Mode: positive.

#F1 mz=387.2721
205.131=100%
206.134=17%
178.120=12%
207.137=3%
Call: Composition C20H36N4NaO2+; not identified further. tR 3.7 min.
Peak assignments: m/z 178.120 C9H17NNaO+ | m/z 205.131 C10H18N2NaO+ (C10H18N2O lost)

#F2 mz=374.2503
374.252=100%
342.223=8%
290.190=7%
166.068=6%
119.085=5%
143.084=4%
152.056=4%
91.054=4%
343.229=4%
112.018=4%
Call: Ion C23H36NOS+, likely [M+H]+ of C23H35NOS; structure open. tR 6.8 min.
Peak assignments: m/z 91.054 C7H7+ | m/z 119.085 C9H11+ | m/z 166.068 C9H12NS+ | m/z 290.190 C18H28NS+ (C5H8O lost) | m/z 342.223 C22H32NS+ (CH4O lost) | m/z 374.252 precursor
Structure candidates for C23H35NOS [M+H]+, most likely first: Curacin A, C=CCC(CCC(C)=CC=CCCC=CC1CSC(C2CC2C)=N1)OC: 47% | C=CCCC1=NC(C=CCCC=CC=C(C)CCC(CC=C)OC)CS1: 9% | CCCCCCCN1C(=S)CCC1C=CCCc1cccc(COC)c1: 3% | something else: 41%

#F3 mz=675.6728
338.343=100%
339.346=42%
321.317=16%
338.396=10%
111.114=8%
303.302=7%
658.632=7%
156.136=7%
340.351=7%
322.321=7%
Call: Composition C44H87N2O2+; not identified further. tR 11.5 min.
Peak assignments: m/z 321.317 C22H41O+ | m/z 338.343 C22H44NO+

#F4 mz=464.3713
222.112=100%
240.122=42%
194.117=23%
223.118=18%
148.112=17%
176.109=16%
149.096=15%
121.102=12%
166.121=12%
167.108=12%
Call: Composition C28H50NO4+; not identified further. Class: Fatty Acyls. tR 11.5 min.
Peak assignments: m/z 121.102 C9H13+ | m/z 148.112 C10H14N+ | m/z 149.096 C10H13O+ | m/z 166.121 C10H16NO+ | m/z 167.108 C10H15O2+ | m/z 176.109 C11H14NO+ | m/z 194.117 C11H16NO2+ | m/z 222.112 C12H16NO3+ | m/z 240.122 C12H18NO4+

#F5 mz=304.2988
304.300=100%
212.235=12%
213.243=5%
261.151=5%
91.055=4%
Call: Composition C21H38N+; not identified further. Class: Benzene and substituted derivatives. tR 12.5 min.
Peak assignments: m/z 91.055 C7H7+ | m/z 212.235 C14H30N+ (C7H8 lost) | m/z 304.300 precursor

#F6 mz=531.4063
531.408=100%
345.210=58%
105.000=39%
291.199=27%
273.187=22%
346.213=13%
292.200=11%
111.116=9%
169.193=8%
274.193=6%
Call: CCCCCCCCCCCCOC(=O)CCSCCC(=O)OCCCCCCC(O)CCCCC or a close isomer (C30H58O5S, [M+H]+). tR 12.7 min.
Peak assignments: m/z 105.000 C3H5O2S+ | m/z 111.116 C8H15+ | m/z 169.193 C12H25+ | m/z 345.210 C18H33O4S+ (C12H26O lost) | m/z 531.408 precursor
Structure candidates for C30H58O5S [M+H]+, most likely first: Didodecyl 3,3'-sulphinylbispropionate, CCCCCCCCCCCCOC(=O)CC[S+]([O-])CCC(=O)OCCCCCCCCCCCC: 21% | CCCCCCCCCCCCOC(=O)CCSCCC(=O)OCCCCCCC(O)CCCCC: 12% | something else: 67%

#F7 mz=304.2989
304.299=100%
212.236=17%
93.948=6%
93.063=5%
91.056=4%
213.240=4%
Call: Composition C21H38N+; not identified further. tR 13.1 min.
Peak assignments: m/z 91.056 C7H7+ | m/z 212.236 C14H30N+ (C7H8 lost) | m/z 304.299 precursor

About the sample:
Organism or sample type: Cyanobacteria
Acquired on: maXis
Preparation in this study: Crude extracts of field-collected cyanobacteria analysed by LC-MS/MS on a Bruker maXis instrument.
Sample metadata: method: maXis LC-MS/MS; material: field-collected marine cyanobacteria crude extract
Data set: Marine Cyanobacteria of Panamanian and Red Sea Origin
Keywords: cyanobacteria
Accession: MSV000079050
